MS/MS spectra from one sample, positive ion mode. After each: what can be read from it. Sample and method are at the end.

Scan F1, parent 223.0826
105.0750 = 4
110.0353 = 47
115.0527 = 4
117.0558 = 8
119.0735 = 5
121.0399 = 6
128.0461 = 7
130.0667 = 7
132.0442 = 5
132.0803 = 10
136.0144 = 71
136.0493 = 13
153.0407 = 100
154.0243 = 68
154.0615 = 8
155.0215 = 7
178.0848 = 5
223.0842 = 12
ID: C9H11N4O3+; most likely C9H10N4O3 as [M+H]+. No structure assigned. Class: Imidazopyrimidines. Retention time: 0.5 min.
Annotated peaks: 110.0353: C4H4N3O+ (C5H7NO2 lost); 121.0399: C6H5N2O+ (C3H6N2O2 lost); 132.0442: C8H6NO+ (CH5N3O2 lost); 136.0493: C6H6N3O+ (C3H5NO2 lost); 153.0407: C5H5N4O2+ (C4H6O lost); 154.0243: C5H4N3O3+ (C4H7N lost); 154.0615: C6H8N3O2+ (C3H3NO lost); 223.0842: C9H11N4O3+ (precursor)

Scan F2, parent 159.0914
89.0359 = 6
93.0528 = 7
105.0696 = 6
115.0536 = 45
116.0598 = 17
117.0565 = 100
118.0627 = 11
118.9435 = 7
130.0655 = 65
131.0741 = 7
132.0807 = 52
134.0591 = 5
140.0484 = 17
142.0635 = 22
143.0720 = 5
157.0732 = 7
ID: C10H11N2+; most likely C10H10N2 as [M+H]+. No structure assigned. Class: Indoles and derivatives. Retention time: 0.9 min.
Annotated peaks: 105.0696: C8H9+ (C2H2N2 lost); 115.0536: C9H7+ (CH4N2 lost); 117.0565: C8H7N+•; 130.0655: C9H8N+ (CH3N lost); 132.0807: C9H10N+ (HCN lost)
Possible structures for C10H10N2 [M+H]+ (probability): 1,2,3,4-tetrahydropyrrolo[2,3-b]indole, c1ccc2c3c([nH]c2c1)NCC3: 0.39; 3-(aziridin-2-yl)-1H-indole, c1ccc2c(C3CN3)c[nH]c2c1: 0.10; 2-(1H-indol-3-yl)ethanimine, N=CCc1c[nH]c2ccccc12: 0.06; other: 0.45

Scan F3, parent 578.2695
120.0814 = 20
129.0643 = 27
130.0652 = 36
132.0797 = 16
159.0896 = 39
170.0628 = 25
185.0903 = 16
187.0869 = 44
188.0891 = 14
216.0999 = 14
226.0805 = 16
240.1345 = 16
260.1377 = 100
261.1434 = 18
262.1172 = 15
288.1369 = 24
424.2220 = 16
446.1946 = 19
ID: Unknown. Retention time: 3.0 min.

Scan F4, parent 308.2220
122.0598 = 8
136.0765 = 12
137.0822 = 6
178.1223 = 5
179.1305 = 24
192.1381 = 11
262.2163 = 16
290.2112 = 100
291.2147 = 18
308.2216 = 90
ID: C18H30NO3+; most likely C18H29NO3 as [M+H]+. No structure assigned. Class: Pyridines and derivatives. Retention time: 4.2 min.
Annotated peaks: 122.0598: C7H8NO+ (C11H22O2 lost); 178.1223: C11H16NO+ (C7H14O2 lost); 179.1305: C11H17NO+•; 192.1381: C12H18NO+ (C6H12O2 lost); 262.2163: C17H28NO+ (CH2O2 lost); 290.2112: C18H28NO2+ (H2O lost); 308.2216: C18H30NO3+ (precursor)

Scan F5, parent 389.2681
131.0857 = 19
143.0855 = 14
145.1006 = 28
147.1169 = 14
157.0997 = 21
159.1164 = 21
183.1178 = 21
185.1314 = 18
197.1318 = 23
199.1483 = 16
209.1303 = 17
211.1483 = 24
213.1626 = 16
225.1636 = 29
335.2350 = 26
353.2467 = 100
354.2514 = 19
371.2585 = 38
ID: Neutral formula C24H40O6 ([M+H-2H2O]+); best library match 3alpha,6beta,7beta,12alpha-Tetrahydroxy-5beta-cholan-24-oic Acid, SMILES CC(CCC(=O)O)C1CCC2C3C(O)C(O)C4CC(O)CCC4(C)C3CC(O)C12C. Class: Lipids and lipid-like molecules / Steroids and steroid derivatives. Retention time: 4.2 min.
Annotated peaks: 131.0857: C10H11+; 143.0855: C11H11+; 145.1006: C11H13+; 147.1169: C11H15+; 159.1164: C12H15+; 185.1314: C14H17+; 197.1318: C15H17+ (C9H20O4 lost); 199.1483: C15H19+ (C9H18O4 lost); 211.1483: C16H19+ (C8H18O4 lost); 213.1626: C16H21+ (C8H16O4 lost); 225.1636: C17H21+ (C7H16O4 lost); 353.2467: C24H33O2+ (2 H2O lost); 371.2585: C24H35O3+ (H2O lost)

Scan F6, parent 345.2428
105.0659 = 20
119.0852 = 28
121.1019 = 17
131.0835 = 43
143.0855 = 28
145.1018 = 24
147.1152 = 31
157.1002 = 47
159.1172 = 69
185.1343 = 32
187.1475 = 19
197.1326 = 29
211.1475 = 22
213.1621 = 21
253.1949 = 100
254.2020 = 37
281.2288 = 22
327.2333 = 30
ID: Composition C22H33O3+; not identified further. Retention time: 4.3 min.
Annotated peaks: 119.0852: C9H11+; 121.1019: C9H13+; 143.0855: C11H11+; 145.1018: C11H13+; 157.1002: C12H13+ (C10H20O3 lost); 159.1172: C12H15+ (C10H18O3 lost); 187.1475: C14H19+ (C8H14O3 lost); 197.1326: C15H17+ (C7H16O3 lost); 211.1475: C16H19+ (C6H14O3 lost); 253.1949: C19H25+ (C3H8O3 lost); 254.2020: C19H26+•

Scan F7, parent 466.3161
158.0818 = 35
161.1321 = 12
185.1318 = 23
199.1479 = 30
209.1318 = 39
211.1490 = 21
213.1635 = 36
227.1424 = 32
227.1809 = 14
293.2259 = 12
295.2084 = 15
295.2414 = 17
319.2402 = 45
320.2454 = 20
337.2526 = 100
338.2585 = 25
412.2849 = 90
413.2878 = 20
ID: Formula C26H43NO6, ion [M+H]+. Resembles glycocholic acid (CC(CCC(O)=NCC(=O)O)C1CCC2C3C(O)CC4CC(O)CCC4(C)C3CC(O)C12C) but not peak for peak; possibly an isomer. (Lipids and lipid-like molecules > Steroids and steroid derivatives). Retention time: 4.8 min.
Annotated peaks: 158.0818: C7H12NO3+; 161.1321: C12H17+; 185.1318: C14H17+; 199.1479: C15H19+; 209.1318: C16H17+; 213.1635: C16H21+; 227.1424: C16H19O+; 319.2402: C24H31+ (C2H13NO6 lost); 337.2526: C24H33O+ (C2H11NO5 lost); 412.2849: C26H38NO3+ (3 H2O lost)

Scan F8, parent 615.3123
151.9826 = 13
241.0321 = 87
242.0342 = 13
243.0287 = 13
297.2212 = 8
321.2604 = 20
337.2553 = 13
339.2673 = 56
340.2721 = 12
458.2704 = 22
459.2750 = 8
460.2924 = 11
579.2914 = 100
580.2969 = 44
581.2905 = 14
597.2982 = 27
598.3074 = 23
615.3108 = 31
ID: C30H51N2O7S2+; most likely C30H50N2O7S2 as [M+H]+. No structure assigned. Class: Steroids and steroid derivatives. Retention time: 4.9 min.
Annotated peaks: 241.0321: C14H9O2S+; 297.2212: C21H29O+; 321.2604: C21H37S+; 337.2553: C21H37OS+; 339.2673: C24H35O+; 458.2704: C27H40NO3S+ (C3H11NO4S lost); 579.2914: C30H47N2O5S2+ (2 H2O lost); 598.3074: C30H50N2O6S2+•; 615.3108: C30H51N2O7S2+ (precursor)
Possible structures for C30H50N2O7S2 [M+H]+ (probability): CC(CCC(=O)NC(CSSCC(N)C(=O)O)C(=O)O)C1CCC2C3CCC4CC(O)CCC4(C)C3CC(O)C12C (in silico): 0.23; other: 0.77

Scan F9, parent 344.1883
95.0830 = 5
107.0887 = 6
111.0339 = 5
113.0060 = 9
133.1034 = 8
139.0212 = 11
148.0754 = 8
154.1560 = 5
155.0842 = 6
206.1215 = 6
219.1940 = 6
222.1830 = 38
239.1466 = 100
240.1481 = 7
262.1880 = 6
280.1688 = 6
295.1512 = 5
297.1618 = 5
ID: Not annotated. Retention time: 5.1 min.

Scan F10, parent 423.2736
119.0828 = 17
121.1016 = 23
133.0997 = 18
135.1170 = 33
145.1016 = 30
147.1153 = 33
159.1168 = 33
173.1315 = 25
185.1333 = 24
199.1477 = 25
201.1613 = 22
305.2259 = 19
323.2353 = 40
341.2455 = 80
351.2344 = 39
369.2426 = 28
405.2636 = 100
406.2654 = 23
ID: C24H39O6+; most likely C24H38O6 as [M+H]+. No structure assigned. Retention time: 5.1 min.
Annotated peaks: 121.1016: C9H13+; 135.1170: C10H15+; 145.1016: C11H13+; 159.1168: C12H15+; 173.1315: C13H17+; 199.1477: C15H19+; 305.2259: C23H29+ (CH10O6 lost); 323.2353: C23H31O+ (CH8O5 lost); 369.2426: C24H33O3+ (3 H2O lost); 405.2636: C24H37O5+ (H2O lost)

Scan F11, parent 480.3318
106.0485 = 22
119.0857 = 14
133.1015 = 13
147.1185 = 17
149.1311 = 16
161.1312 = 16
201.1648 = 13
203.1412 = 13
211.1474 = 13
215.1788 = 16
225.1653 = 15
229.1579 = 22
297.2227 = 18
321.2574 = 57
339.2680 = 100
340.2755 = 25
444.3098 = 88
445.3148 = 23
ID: C27H46NO6+; most likely C27H45NO6 as [M+H]+. No structure assigned. Class: Steroids and steroid derivatives. Retention time: 5.2 min.
Annotated peaks: 119.0857: C9H11+; 133.1015: C10H13+; 161.1312: C12H17+; 211.1474: C16H19+; 215.1788: C16H23+; 229.1579: C16H21O+; 321.2574: C24H33+ (C3H13NO6 lost); 339.2680: C24H35O+ (C3H11NO5 lost); 340.2755: C24H36O+•; 444.3098: C27H42NO4+ (2 H2O lost)

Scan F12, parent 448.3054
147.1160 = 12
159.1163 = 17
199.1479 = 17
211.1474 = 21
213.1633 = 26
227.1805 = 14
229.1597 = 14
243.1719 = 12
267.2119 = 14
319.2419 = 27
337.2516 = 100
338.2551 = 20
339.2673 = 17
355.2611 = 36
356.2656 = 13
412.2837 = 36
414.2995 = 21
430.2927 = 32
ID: Composition C26H42NO5+; not identified further. Class: Steroids and steroid derivatives. Retention time: 5.4 min.
Annotated peaks: 147.1160: C11H15+; 159.1163: C12H15+; 199.1479: C15H19+; 211.1474: C16H19+; 213.1633: C16H21+; 319.2419: C24H31+ (C2H11NO5 lost); 337.2516: C24H33O+ (C2H9NO4 lost); 339.2673: C24H35O+ (C2H7NO4 lost); 355.2611: C24H35O2+ (C2H7NO3 lost); 412.2837: C26H38NO3+ (2 H2O lost)

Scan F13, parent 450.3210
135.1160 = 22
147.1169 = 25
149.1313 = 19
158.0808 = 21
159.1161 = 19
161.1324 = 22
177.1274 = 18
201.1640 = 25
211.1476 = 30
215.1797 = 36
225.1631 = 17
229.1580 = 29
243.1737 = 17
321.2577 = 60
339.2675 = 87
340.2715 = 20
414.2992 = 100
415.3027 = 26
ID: Glycoursodeoxycholic acid, CC(CCC(=O)NCC(=O)O)C1CCC2C3C(O)CC4CC(O)CCC4(C)C3CCC12C or a close isomer (C26H43NO5, [M+H]+). Class: Steroids and steroid derivatives. Retention time: 5.4 min.
Annotated peaks: 135.1160: C10H15+; 147.1169: C11H15+; 149.1313: C11H17+; 158.0808: C7H12NO3+; 159.1161: C12H15+; 161.1324: C12H17+; 177.1274: C12H17O+; 201.1640: C15H21+; 211.1476: C16H19+; 215.1797: C16H23+; 225.1631: C17H21+; 229.1580: C16H21O+; 243.1737: C17H23O+; 321.2577: C24H33+ (C2H11NO5 lost); 339.2675: C24H35O+ (C2H9NO4 lost); 414.2992: C26H40NO3+ (2 H2O lost)
Possible structures for C26H43NO5 [M+H]+ (probability): Glycoursodeoxycholic acid, CC(CCC(=O)NCC(=O)O)C1CCC2C3C(O)CC4CC(O)CCC4(C)C3CCC12C: 0.41; glycodeoxycholic acid, CC(CCC(=O)NCC(=O)O)C1CCC2C3CCC4CC(O)CCC4(C)C3CC(O)C12C: 0.03; other: 0.56

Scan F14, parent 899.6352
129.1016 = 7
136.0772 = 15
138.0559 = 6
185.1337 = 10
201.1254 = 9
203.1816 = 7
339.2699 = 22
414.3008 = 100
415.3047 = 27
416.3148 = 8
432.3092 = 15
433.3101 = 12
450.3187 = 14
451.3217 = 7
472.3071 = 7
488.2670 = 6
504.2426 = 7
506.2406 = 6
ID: Composition C52H87N2O10+; not identified further. Retention time: 5.4 min.
Annotated peaks: 129.1016: C6H13N2O+; 414.3008: C26H40NO3+; 416.3148: C26H42NO3+; 432.3092: C26H42NO4+; 433.3101: C30H41O2+

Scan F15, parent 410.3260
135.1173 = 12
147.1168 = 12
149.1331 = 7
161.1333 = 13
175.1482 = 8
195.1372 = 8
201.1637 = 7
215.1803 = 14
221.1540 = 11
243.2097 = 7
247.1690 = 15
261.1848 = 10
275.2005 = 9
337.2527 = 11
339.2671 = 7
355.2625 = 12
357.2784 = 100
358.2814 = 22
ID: Composition C24H44NO4+; not identified further. Class: Steroids and steroid derivatives. Retention time: 6.0 min.
Annotated peaks: 135.1173: C10H15+; 147.1168: C11H15+; 149.1331: C11H17+; 175.1482: C13H19+; 195.1372: C12H19O2+; 201.1637: C15H21+; 221.1540: C14H21O2+ (C10H23NO2 lost); 339.2671: C24H35O+ (H9NO3 lost); 357.2784: C24H37O2+ (2 H2O + NH3 lost)
Possible structures for C24H40O4 [M+NH4]+ (probability): Deoxycholic acid, CC(CCC(=O)O)C1CCC2C3CCC4CC(O)CCC4(C)C3CC(O)C12C: 0.07; Hyodeoxycholic acid, CC(CCC(=O)O)C1CCC2C3CC(O)C4CC(O)CCC4(C)C3CCC12C: 0.05; ChenoDeoxyCholic acid, CC(CCC(=O)O)C1CCC2C3C(O)CC4CC(O)CCC4(C)C3CCC12C: 0.05; other: 0.83

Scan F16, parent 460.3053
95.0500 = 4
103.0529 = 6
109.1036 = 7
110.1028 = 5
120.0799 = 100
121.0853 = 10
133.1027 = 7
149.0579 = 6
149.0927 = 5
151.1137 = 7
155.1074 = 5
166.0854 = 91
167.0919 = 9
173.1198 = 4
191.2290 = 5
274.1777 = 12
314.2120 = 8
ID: C27H42NO5+; most likely C27H41NO5 as [M+H]+. No structure assigned. Class: Carboxylic acids and derivatives. Retention time: 6.2 min.
Annotated peaks: 120.0799: C8H10N+; 166.0854: C9H12NO2+; 167.0919: C6H15O5+

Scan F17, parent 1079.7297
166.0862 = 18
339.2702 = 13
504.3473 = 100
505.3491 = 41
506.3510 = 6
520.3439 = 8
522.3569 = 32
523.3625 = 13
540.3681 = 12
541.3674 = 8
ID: Composition C66H99N2O10+; not identified further. Class: Steroids and steroid derivatives. Retention time: 6.3 min.
Annotated peaks: 166.0862: C9H12NO2+; 504.3473: C33H46NO3+

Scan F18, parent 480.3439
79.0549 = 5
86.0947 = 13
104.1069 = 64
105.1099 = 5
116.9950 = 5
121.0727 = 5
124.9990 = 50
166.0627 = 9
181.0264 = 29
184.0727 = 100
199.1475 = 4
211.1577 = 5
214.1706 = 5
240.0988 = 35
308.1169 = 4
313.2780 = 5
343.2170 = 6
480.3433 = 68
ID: C24H51NO6P+; most likely C24H50NO6P as [M+H]+. No structure assigned. Class: Glycerophospholipids. Retention time: 6.8 min.
Annotated peaks: 79.0549: C6H7+; 104.1069: C5H14NO+; 124.9990: C2H6O4P+; 166.0627: C5H13NO3P+; 181.0264: C5H10O5P+; 184.0727: C5H15NO4P+; 199.1475: C15H19+; 240.0988: C8H19NO5P+; 480.3433: C24H51NO6P+ (precursor)

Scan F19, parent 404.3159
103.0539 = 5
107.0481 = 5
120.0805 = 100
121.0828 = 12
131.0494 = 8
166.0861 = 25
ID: Phe-C16:0, C25H41NO3, [M+H]+, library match (level 2). SMILES CCCCCCCCCCCCCCCC(=O)NC(Cc1ccccc1)C(=O)O The isomer FA 16:0 amide of phenylalanine fits about as well. Retention time: 8.2 min.
Annotated peaks: 103.0539: C8H7+; 107.0481: C7H7O+; 120.0805: C8H10N+; 131.0494: C9H7O+; 166.0861: C9H12NO2+

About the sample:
Source: Mus musculus
MS platform: impact
Study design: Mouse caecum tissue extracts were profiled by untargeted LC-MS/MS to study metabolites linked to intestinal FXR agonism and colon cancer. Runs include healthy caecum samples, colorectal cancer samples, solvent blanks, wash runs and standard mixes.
Health: healthy
Method: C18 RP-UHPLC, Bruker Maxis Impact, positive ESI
Material: caecum tissue
Extract: methanol-water (1:1)
Title: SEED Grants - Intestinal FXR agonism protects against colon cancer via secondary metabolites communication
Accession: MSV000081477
